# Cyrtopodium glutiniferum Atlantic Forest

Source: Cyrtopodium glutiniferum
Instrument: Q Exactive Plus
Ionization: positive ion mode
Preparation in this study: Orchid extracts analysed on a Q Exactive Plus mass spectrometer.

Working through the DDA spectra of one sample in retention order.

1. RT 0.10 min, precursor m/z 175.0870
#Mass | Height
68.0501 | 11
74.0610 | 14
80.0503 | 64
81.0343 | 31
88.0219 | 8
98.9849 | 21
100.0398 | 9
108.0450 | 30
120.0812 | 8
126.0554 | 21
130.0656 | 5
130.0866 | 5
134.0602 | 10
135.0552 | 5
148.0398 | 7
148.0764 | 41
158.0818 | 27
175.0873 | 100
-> Ion formula C10H11N2O+; adduct and structure open.
Peaks: 68.0501 C4H6N+ | 80.0503 C5H6N+ loss of C5H5NO | 81.0343 C5H5O+ loss of C5H6N2 | 108.0450 C6H6NO+ loss of C4H5N | 120.0812 C8H10N+ loss of C2HNO | 130.0656 C9H8N+ loss of CH3NO | 134.0602 C8H8NO+ loss of C2H3N | 135.0552 C7H7N2O+ loss of C3H4 | 148.0764 C9H10NO+ loss of HCN | 175.0873 C10H11N2O+ (precursor)

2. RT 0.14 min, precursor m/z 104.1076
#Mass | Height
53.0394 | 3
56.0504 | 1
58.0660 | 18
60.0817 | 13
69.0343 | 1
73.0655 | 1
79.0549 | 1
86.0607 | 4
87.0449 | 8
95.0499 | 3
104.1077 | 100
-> C5H14NO, seen as [M]+; assigned to Choline, C[N+](C)(C)CCO. Likely class: Organonitrogen compounds.
Structure candidates for C5H14NO [M]+, most likely first: Choline, C[N+](C)(C)CCO: 0.96 | not listed: 0.04
Peaks: 53.0394 C4H5+ loss of CH9NO | 56.0504 C3H6N+ loss of C2H8O | 58.0660 C3H8N+ dimethyliminium | 60.0817 C3H10N+ protonated trimethylamine | 73.0655 C4H9O+ loss of CH5N | 104.1077 C5H14NO+ (precursor)

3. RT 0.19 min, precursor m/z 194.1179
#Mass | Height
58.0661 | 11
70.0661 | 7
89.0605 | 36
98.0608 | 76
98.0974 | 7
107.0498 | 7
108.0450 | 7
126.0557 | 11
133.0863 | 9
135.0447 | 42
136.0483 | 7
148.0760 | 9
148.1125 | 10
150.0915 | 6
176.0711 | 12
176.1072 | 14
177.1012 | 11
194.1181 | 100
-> Ion formula C11H16NO2+; adduct and structure open.
Structure candidates for C11H15NO2 [M+H]+, most likely first: 2-(cyclopentylamino)-1-(furan-2-yl)ethanone, O=C(CNC1CCCC1)c1ccco1: 0.19 | not listed: 0.81
Peaks: 58.0661 C3H8N+ | 70.0661 C4H8N+ | 98.0608 C5H8NO+ loss of C6H8O | 98.0974 C6H12N+ loss of C5H4O2 | 107.0498 C7H7O+ loss of C4H9NO | 108.0450 C6H6NO+ loss of C5H10O | 126.0557 C6H8NO2+ loss of C5H8 | 135.0447 C8H7O2+ loss of C3H9N | 148.0760 C9H10NO+ loss of C2H6O | 148.1125 C10H14N+ loss of CH2O2 | 150.0915 C9H12NO+ loss of C2H4O | 176.1072 C11H14NO+ loss of H2O | 194.1181 C11H16NO2+ (precursor)

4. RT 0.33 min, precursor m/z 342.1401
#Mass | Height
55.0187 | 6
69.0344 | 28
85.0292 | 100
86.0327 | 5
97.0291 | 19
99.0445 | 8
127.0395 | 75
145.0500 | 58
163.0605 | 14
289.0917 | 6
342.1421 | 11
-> C12H24NO10+; most likely C12H20O10 as [M+NH4]+. No structure assigned.
Structure candidates for C12H20O10 [M+NH4]+, most likely first: bis-fructose 2',1:2,1'-dianhydride, OCC1OC2(COC3(CO2)OC(CO)C(O)C3O)C(O)C1O: 0.11 | OCC1OC(O)C(O)C(O)C1OC1OC2COC(C2O)C1O: 0.10 | OCC1OC2OCC3(OCC(O)C(O)C3O)OC2C(O)C1O: 0.10 | OCC1OC2OC3C(OC(CO)C(O)C3O)OC2C(O)C1O: 0.10 | OCC1OC2OCC3(OC(CO)C(O)C3O)OC2C(O)C1O: 0.09 | not listed: 0.50
Peaks: 55.0187 C3H3O+ | 69.0344 C4H5O+ | 85.0292 C4H5O2+ | 97.0291 C5H5O2+ | 99.0445 C5H7O2+ | 127.0395 C6H7O3+ | 145.0500 C6H9O4+ | 163.0605 C6H11O5+ | 342.1421 C12H24NO10+ (precursor)

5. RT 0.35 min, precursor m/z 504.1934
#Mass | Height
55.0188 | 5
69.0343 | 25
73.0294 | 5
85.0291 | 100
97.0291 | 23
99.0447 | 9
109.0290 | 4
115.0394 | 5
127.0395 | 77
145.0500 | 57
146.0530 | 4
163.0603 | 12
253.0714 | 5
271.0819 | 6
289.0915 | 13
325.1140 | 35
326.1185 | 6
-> C18H34NO15+; most likely C18H30O15 as [M+NH4]+. No structure assigned. Likely class: Organooxygen compounds.
Peaks: 55.0188 C3H3O+ | 69.0343 C4H5O+ | 73.0294 C3H5O2+ | 85.0291 C4H5O2+ | 97.0291 C5H5O2+ | 99.0447 C5H7O2+ | 109.0290 C6H5O2+ | 115.0394 C5H7O3+ | 127.0395 C6H7O3+ | 145.0500 C6H9O4+ | 163.0603 C6H11O5+ | 253.0714 C12H13O6+ | 271.0819 C12H15O7+ | 325.1140 C12H21O10+

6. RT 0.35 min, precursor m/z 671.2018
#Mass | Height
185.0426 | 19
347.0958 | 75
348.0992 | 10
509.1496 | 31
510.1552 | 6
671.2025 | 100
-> Ion formula C24H40NaO20+; adduct and structure open.
Peaks: 185.0426 C6H10NaO5+ | 347.0958 C12H20NaO10+ | 509.1496 C18H30NaO15+ | 671.2025 C24H40NaO20+ (precursor)

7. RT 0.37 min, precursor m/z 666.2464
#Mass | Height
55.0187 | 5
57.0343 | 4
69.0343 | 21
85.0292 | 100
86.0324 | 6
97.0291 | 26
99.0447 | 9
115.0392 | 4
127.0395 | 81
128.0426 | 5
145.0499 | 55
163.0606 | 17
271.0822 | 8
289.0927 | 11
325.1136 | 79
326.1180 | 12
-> Ion formula C24H44NO20+; adduct and structure open.
Peaks: 55.0187 C3H3O+ | 57.0343 C3H5O+ | 69.0343 C4H5O+ | 85.0292 C4H5O2+ | 97.0291 C5H5O2+ | 99.0447 C5H7O2+ | 115.0392 C5H7O3+ | 127.0395 C6H7O3+ | 145.0499 C6H9O4+ | 163.0606 C6H11O5+ | 271.0822 C12H15O7+ | 289.0927 C12H17O8+

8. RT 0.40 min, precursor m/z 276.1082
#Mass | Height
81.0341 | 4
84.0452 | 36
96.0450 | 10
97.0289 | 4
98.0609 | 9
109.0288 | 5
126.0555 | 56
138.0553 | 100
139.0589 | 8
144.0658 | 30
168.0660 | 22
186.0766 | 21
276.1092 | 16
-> Ion formula C11H18NO7+; adduct and structure open.
Peaks: 81.0341 C5H5O+ | 84.0452 C4H6NO+ | 96.0450 C5H6NO+ | 97.0289 C5H5O2+ | 98.0609 C5H8NO+ | 109.0288 C6H5O2+ | 126.0555 C6H8NO2+ | 138.0553 C7H8NO2+ | 144.0658 C6H10NO3+ | 168.0660 C8H10NO3+ | 186.0766 C8H12NO4+ loss of C3H6O3 | 276.1092 C11H18NO7+ (precursor)

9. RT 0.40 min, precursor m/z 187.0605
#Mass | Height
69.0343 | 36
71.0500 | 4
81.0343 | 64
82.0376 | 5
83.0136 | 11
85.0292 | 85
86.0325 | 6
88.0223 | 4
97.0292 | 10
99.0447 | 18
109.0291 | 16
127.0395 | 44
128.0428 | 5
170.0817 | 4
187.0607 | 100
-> Ion formula C8H11O5+; adduct and structure open.
Peaks: 69.0343 C4H5O+ | 71.0500 C4H7O+ | 81.0343 C5H5O+ | 83.0136 C4H3O2+ | 85.0292 C4H5O2+ | 97.0292 C5H5O2+ loss of C3H6O3 | 99.0447 C5H7O2+ loss of C3H4O3 | 109.0291 C6H5O2+ loss of C2H6O3 | 127.0395 C6H7O3+ loss of C2H4O2 | 187.0607 C8H11O5+ (precursor)

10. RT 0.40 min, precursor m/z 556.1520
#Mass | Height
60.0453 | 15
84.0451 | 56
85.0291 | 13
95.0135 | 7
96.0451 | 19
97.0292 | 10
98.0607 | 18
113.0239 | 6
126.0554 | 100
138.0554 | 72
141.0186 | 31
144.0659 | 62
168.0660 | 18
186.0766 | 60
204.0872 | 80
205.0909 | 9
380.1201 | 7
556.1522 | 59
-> Ion formula C20H30NO17+; adduct and structure open. Likely class: Organooxygen compounds.
Peaks: 60.0453 C2H6NO+ | 84.0451 C4H6NO+ | 85.0291 C4H5O2+ | 95.0135 C5H3O2+ | 96.0451 C5H6NO+ | 97.0292 C5H5O2+ | 98.0607 C5H8NO+ | 113.0239 C5H5O3+ | 126.0554 C6H8NO2+ | 138.0554 C7H8NO2+ | 141.0186 C6H5O4+ | 144.0659 C6H10NO3+ | 168.0660 C8H10NO3+ | 186.0766 C8H12NO4+ | 204.0872 C8H14NO5+ | 380.1201 C14H22NO11+ | 556.1522 C20H30NO17+ (precursor)

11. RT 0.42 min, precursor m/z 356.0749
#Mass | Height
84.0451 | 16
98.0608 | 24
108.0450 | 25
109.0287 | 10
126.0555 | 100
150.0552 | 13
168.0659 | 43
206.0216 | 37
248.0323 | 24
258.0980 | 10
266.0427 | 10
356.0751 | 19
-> Ion formula C11H19NO10P+; adduct and structure open.
Peaks: 84.0451 C4H6NO+ | 98.0608 C5H8NO+ | 108.0450 C6H6NO+ | 109.0287 C6H5O2+ | 126.0555 C6H8NO2+ | 150.0552 C8H8NO2+ | 168.0659 C8H10NO3+ | 206.0216 C6H9NO5P+ | 248.0323 C8H11NO6P+ | 258.0980 C11H16NO6+ loss of H3PO4 | 356.0751 C11H19NO10P+ (precursor)

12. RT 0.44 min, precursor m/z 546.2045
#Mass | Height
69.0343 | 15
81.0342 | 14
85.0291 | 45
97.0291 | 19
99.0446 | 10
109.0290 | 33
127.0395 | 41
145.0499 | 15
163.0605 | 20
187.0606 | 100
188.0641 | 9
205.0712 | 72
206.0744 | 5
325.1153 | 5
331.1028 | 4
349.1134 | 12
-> C20H36NO16+; most likely C20H32O16 as [M+NH4]+. No structure assigned.
Peaks: 69.0343 C4H5O+ | 81.0342 C5H5O+ | 85.0291 C4H5O2+ | 97.0291 C5H5O2+ | 99.0446 C5H7O2+ | 109.0290 C6H5O2+ | 127.0395 C6H7O3+ | 145.0499 C6H9O4+ | 163.0605 C6H11O5+ | 187.0606 C8H11O5+ | 205.0712 C8H13O6+ | 325.1153 C12H21O10+

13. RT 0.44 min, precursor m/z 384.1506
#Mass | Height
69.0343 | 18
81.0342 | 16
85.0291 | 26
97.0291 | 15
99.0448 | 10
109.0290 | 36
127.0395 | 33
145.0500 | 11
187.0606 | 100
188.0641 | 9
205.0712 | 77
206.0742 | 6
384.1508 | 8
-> C14H26NO11+; most likely C14H22O11 as [M+NH4]+. No structure assigned.
Peaks: 69.0343 C4H5O+ | 81.0342 C5H5O+ | 85.0291 C4H5O2+ | 97.0291 C5H5O2+ | 99.0448 C5H7O2+ | 109.0290 C6H5O2+ | 127.0395 C6H7O3+ | 145.0500 C6H9O4+ | 187.0606 C8H11O5+ | 205.0712 C8H13O6+ | 384.1508 C14H26NO11+ (precursor)

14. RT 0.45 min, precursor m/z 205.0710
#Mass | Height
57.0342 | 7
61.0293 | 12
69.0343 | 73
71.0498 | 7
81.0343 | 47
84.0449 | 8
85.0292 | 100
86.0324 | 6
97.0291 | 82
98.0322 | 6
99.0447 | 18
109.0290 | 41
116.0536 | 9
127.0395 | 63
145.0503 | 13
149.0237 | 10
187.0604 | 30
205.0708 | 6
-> Ion formula C8H13O6+; adduct and structure open. Possibly an in-source product of 12.
Peaks: 57.0342 C3H5O+ | 61.0293 C2H5O2+ | 69.0343 C4H5O+ | 71.0498 C4H7O+ | 81.0343 C5H5O+ | 85.0292 C4H5O2+ | 97.0291 C5H5O2+ | 99.0447 C5H7O2+ | 109.0290 C6H5O2+ loss of C2H8O4 | 127.0395 C6H7O3+ loss of C2H6O3 | 145.0503 C6H9O4+ loss of C2H4O2 | 187.0604 C8H11O5+ loss of H2O | 205.0708 C8H13O6+ (precursor)

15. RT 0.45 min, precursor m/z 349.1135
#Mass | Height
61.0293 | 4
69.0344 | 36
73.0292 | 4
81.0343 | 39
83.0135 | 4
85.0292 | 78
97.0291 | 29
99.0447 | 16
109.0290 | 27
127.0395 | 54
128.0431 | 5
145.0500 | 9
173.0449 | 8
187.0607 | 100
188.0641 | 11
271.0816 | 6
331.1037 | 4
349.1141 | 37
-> Ion formula C14H21O10+; adduct and structure open.
Peaks: 61.0293 C2H5O2+ | 69.0344 C4H5O+ | 73.0292 C3H5O2+ | 81.0343 C5H5O+ | 83.0135 C4H3O2+ | 85.0292 C4H5O2+ | 97.0291 C5H5O2+ | 99.0447 C5H7O2+ | 109.0290 C6H5O2+ | 127.0395 C6H7O3+ | 145.0500 C6H9O4+ | 173.0449 C7H9O5+ | 187.0607 C8H11O5+ | 331.1037 C14H19O9+ loss of H2O | 349.1141 C14H21O10+ (precursor)

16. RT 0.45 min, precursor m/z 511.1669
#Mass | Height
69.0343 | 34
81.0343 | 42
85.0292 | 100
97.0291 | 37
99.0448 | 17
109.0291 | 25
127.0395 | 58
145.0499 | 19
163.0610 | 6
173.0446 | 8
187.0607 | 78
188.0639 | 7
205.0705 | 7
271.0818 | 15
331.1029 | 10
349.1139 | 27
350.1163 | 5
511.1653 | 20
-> Ion formula C20H31O15+; adduct and structure open.
Peaks: 69.0343 C4H5O+ | 81.0343 C5H5O+ | 85.0292 C4H5O2+ | 97.0291 C5H5O2+ | 99.0448 C5H7O2+ | 109.0291 C6H5O2+ | 127.0395 C6H7O3+ | 145.0499 C6H9O4+ | 163.0610 C6H11O5+ | 173.0446 C7H9O5+ | 187.0607 C8H11O5+ | 271.0818 C12H15O7+ | 349.1139 C14H21O10+ | 511.1653 C20H31O15+ (precursor)

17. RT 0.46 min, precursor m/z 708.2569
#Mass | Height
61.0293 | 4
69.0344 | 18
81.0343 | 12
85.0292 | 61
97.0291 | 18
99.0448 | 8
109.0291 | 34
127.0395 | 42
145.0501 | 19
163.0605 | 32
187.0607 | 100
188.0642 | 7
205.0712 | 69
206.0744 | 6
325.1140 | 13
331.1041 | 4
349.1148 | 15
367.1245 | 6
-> C26H46NO21+; most likely C26H42O21 as [M+NH4]+. No structure assigned. Likely class: Organooxygen compounds.
Peaks: 61.0293 C2H5O2+ | 69.0344 C4H5O+ | 81.0343 C5H5O+ | 85.0292 C4H5O2+ | 97.0291 C5H5O2+ | 99.0448 C5H7O2+ | 109.0291 C6H5O2+ | 127.0395 C6H7O3+ | 145.0501 C6H9O4+ | 163.0605 C6H11O5+ | 187.0607 C8H11O5+ | 205.0712 C8H13O6+ | 325.1140 C12H21O10+ | 331.1041 C14H19O9+ | 349.1148 C14H21O10+ | 367.1245 C14H23O11+

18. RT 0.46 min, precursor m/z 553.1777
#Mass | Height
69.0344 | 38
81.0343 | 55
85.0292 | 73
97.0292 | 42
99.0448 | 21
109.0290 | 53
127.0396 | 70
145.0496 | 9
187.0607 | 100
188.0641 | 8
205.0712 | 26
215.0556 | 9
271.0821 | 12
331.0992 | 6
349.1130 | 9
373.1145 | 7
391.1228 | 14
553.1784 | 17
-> Ion formula C22H33O16+; adduct and structure open.
Peaks: 69.0344 C4H5O+ | 81.0343 C5H5O+ | 85.0292 C4H5O2+ | 97.0292 C5H5O2+ | 99.0448 C5H7O2+ | 109.0290 C6H5O2+ | 127.0396 C6H7O3+ | 145.0496 C6H9O4+ | 187.0607 C8H11O5+ | 205.0712 C8H13O6+ | 215.0556 C9H11O6+ | 271.0821 C12H15O7+ | 373.1145 C16H21O10+ | 553.1784 C22H33O16+ (precursor)

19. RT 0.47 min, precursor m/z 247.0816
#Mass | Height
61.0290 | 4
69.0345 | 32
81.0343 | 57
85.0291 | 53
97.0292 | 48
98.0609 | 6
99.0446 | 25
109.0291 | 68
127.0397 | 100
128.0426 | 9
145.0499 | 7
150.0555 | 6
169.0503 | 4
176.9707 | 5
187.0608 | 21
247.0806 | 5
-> Ion formula C10H15O7+; adduct and structure open.
Structure candidates, most likely first: CC(=O)OC1C2COC(O2)C(OC(C)=O)C1O as [M+H]+: 0.09 | cellulose acetate, CC(=O)OCC1OC(O)C(OC(C)=O)C(O)C1O as [M+H-H2O]+: 0.05 | CC(=O)OC1C2OCC(O2)C(O)C1OC(C)=O as [M+H]+: 0.04 | CC(=O)OCC1OC(O)(COC(C)=O)C(O)C1O as [M+H-H2O]+: 0.04 | not listed: 0.78
Peaks: 61.0290 C2H5O2+ | 69.0345 C4H5O+ | 81.0343 C5H5O+ | 85.0291 C4H5O2+ | 97.0292 C5H5O2+ | 99.0446 C5H7O2+ | 109.0291 C6H5O2+ | 127.0397 C6H7O3+ | 145.0499 C6H9O4+ | 169.0503 C8H9O4+ loss of C2H6O3 | 187.0608 C8H11O5+ loss of C2H4O2 | 247.0806 C10H15O7+ (precursor)

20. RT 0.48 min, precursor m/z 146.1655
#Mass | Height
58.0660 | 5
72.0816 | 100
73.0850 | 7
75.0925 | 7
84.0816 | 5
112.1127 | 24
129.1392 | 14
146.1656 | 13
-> C7H19N3, seen as [M+H]+. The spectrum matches spermidine, NCCCCNCCCN (MSI level 2).
Peaks: 58.0660 C3H8N+ loss of C4H12N2 | 72.0816 C4H10N+ (*CCCCN) | 75.0925 C3H11N2+ loss of C4H9N | 129.1392 C7H17N2+ loss of NH3 | 146.1656 C7H20N3+ (precursor)

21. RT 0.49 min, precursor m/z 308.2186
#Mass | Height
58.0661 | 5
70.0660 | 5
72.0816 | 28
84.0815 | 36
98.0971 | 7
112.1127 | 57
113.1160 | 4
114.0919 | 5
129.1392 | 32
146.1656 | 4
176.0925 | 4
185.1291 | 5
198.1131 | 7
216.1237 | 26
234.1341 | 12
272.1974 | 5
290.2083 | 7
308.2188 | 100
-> C13H30N3O5+; most likely C13H29N3O5 as [M+H]+. No structure assigned.
Peaks: 58.0661 C3H8N+ | 70.0660 C4H8N+ | 72.0816 C4H10N+ | 84.0815 C5H10N+ | 98.0971 C6H12N+ | 112.1127 C7H14N+ | 114.0919 C6H12NO+ | 129.1392 C7H17N2+ | 146.1656 C7H20N3+ | 176.0925 C7H14NO4+ | 198.1131 C10H16NO3+ | 216.1237 C10H18NO4+ loss of C3H12N2O | 234.1341 C10H20NO5+ loss of C3H10N2 | 272.1974 C13H26N3O3+ loss of 2 H2O | 290.2083 C13H28N3O4+ loss of H2O | 308.2188 C13H30N3O5+ (precursor)

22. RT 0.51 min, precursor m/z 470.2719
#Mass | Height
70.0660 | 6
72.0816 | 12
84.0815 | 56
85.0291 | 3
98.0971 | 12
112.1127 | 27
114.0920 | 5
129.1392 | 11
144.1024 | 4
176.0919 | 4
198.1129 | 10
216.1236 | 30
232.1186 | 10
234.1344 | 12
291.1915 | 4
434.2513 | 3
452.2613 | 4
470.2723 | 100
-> C19H40N3O10+; most likely C19H39N3O10 as [M+H]+. No structure assigned. Likely class: Organooxygen compounds.
Structure candidates for C19H39N3O10 [M+H]+, most likely first: O=C(CNCCCCNCCCNCC(=O)C(O)C(O)C(O)CO)C(O)C(O)C(O)CO: 0.11 | NCCCNCCCCNCC(=O)C(O)C(OC1OC(CO)C(O)C(O)C1O)C(O)CO (in silico): 0.03 | not listed: 0.86
Peaks: 70.0660 C4H8N+ | 72.0816 C4H10N+ | 84.0815 C5H10N+ | 85.0291 C4H5O2+ | 98.0971 C6H12N+ | 112.1127 C7H14N+ | 114.0920 C6H12NO+ | 129.1392 C7H17N2+ | 144.1024 C7H14NO2+ | 176.0919 C7H14NO4+ | 198.1129 C10H16NO3+ | 216.1236 C10H18NO4+ | 232.1186 C10H18NO5+ | 234.1344 C10H20NO5+ | 434.2513 C19H36N3O8+ loss of 2 H2O | 470.2723 C19H40N3O10+ (precursor)

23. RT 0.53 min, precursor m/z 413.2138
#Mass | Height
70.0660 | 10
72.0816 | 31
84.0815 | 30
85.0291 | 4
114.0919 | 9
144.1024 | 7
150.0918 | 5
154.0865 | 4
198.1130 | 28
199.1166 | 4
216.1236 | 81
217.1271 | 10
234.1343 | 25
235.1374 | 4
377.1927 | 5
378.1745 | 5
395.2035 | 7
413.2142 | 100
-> C16H33N2O10+; most likely C16H32N2O10 as [M+H]+. No structure assigned.
Peaks: 70.0660 C4H8N+ | 72.0816 C4H10N+ | 84.0815 C5H10N+ | 85.0291 C4H5O2+ | 114.0919 C6H12NO+ | 144.1024 C7H14NO2+ | 150.0918 C9H12NO+ | 154.0865 C8H12NO2+ | 198.1130 C10H16NO3+ | 216.1236 C10H18NO4+ | 234.1343 C10H20NO5+ | 377.1927 C16H29N2O8+ loss of 2 H2O | 395.2035 C16H31N2O9+ loss of H2O | 413.2142 C16H33N2O10+ (precursor)

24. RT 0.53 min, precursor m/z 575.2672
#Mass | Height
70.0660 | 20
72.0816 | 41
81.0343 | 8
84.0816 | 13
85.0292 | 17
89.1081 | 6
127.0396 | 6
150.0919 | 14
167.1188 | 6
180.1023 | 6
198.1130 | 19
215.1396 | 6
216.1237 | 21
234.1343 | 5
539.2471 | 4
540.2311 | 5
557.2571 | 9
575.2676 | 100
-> C22H43N2O15+; most likely C22H42N2O15 as [M+H]+. No structure assigned.
Peaks: 70.0660 C4H8N+ | 72.0816 C4H10N+ | 81.0343 C5H5O+ | 84.0816 C5H10N+ | 85.0292 C4H5O2+ | 89.1081 C4H13N2+ | 127.0396 C6H7O3+ | 150.0919 C9H12NO+ | 167.1188 C9H15N2O+ | 180.1023 C10H14NO2+ | 198.1130 C10H16NO3+ | 215.1396 C10H19N2O3+ | 216.1237 C10H18NO4+ | 234.1343 C10H20NO5+ | 539.2471 C22H39N2O13+ loss of 2 H2O | 540.2311 C22H38NO14+ loss of H2O + NH3 | 557.2571 C22H41N2O14+ loss of H2O | 575.2676 C22H43N2O15+ (precursor)

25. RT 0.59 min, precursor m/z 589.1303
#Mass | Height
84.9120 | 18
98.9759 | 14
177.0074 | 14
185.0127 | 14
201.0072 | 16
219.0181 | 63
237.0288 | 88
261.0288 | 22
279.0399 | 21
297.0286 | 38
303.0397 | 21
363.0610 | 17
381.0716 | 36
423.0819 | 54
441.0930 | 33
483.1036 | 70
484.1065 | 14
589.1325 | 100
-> Unassigned.

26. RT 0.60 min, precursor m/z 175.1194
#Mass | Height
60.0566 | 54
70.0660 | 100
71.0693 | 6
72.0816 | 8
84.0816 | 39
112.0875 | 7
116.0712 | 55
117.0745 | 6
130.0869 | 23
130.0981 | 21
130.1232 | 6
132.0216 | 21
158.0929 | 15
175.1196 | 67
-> C6H14N4O2, seen as [M+H]+; assigned to Arginine, NC(N)=NCCCC(N)C(=O)O. Likely class: Carboxylic acids and derivatives.
Structure candidates for C6H14N4O2 [M+H]+, most likely first: Arginine, NC(N)=NCCCC(N)C(=O)O: 0.93 | not listed: 0.07
Peaks: 70.0660 C4H8N+ | 72.0816 C4H10N+ | 84.0816 C5H10N+ loss of CH5N3O2 | 112.0875 C5H10N3+ loss of CH5NO2 | 116.0712 C5H10NO2+ (*CCCC(N)C(=O)O) | 130.0981 C5H12N3O+ loss of CH3NO | 158.0929 C6H12N3O2+ loss of NH3 | 175.1196 C6H15N4O2+ (precursor)

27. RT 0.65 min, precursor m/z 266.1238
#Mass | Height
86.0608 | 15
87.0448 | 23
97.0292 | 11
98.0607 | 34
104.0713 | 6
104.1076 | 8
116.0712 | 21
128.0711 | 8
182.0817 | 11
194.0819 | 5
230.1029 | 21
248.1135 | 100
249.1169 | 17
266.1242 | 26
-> Ion formula C10H20NO7+; adduct and structure open.
Peaks: 86.0608 C4H8NO+ | 87.0448 C4H7O2+ | 97.0292 C5H5O2+ | 98.0607 C5H8NO+ | 104.0713 C4H10NO2+ | 104.1076 C5H14NO+ | 116.0712 C5H10NO2+ | 128.0711 C6H10NO2+ | 182.0817 C9H12NO3+ loss of CH8O4 | 194.0819 C10H12NO3+ loss of H8O4 | 230.1029 C10H16NO5+ loss of 2 H2O | 248.1135 C10H18NO6+ loss of H2O | 266.1242 C10H20NO7+ (precursor)

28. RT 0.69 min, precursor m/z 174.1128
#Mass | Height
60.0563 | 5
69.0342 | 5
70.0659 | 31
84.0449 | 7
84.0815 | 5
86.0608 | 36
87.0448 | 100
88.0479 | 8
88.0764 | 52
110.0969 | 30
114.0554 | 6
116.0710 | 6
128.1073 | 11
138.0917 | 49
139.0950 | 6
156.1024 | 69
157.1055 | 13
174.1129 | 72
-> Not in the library, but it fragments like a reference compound (CC(CO)NCCCC(=O)O) offset by +12.0000 = +C. (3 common, 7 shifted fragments) Ion C8H16NO3+, neutral C8H15NO3. The scaffold is a hypothesis.
Peaks: 69.0342 C4H5O+ | 70.0659 C4H8N+ | 86.0608 C4H8NO+ loss of C4H8O2 | 87.0448 C4H7O2+ loss of C4H9NO | 88.0764 C4H10NO+ loss of C4H6O2 | 110.0969 C7H12N+ loss of CH2O2 + H2O | 116.0710 C5H10NO2+ loss of C3H6O | 138.0917 C8H12NO+ loss of 2 H2O | 156.1024 C8H14NO2+ loss of H2O | 174.1129 C8H16NO3+ (precursor)

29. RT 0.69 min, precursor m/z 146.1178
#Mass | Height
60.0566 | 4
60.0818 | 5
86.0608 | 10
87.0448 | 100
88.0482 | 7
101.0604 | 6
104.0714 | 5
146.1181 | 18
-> Ion formula C7H16NO2+; adduct and structure open.
Peaks: 60.0818 C3H10N+ loss of C4H6O2 | 86.0608 C4H8NO+ loss of C3H8O | 87.0448 C4H7O2+ loss of C3H9N | 101.0604 C5H9O2+ loss of C2H7N | 104.0714 C4H10NO2+ loss of C3H6 | 146.1181 C7H16NO2+ (precursor)
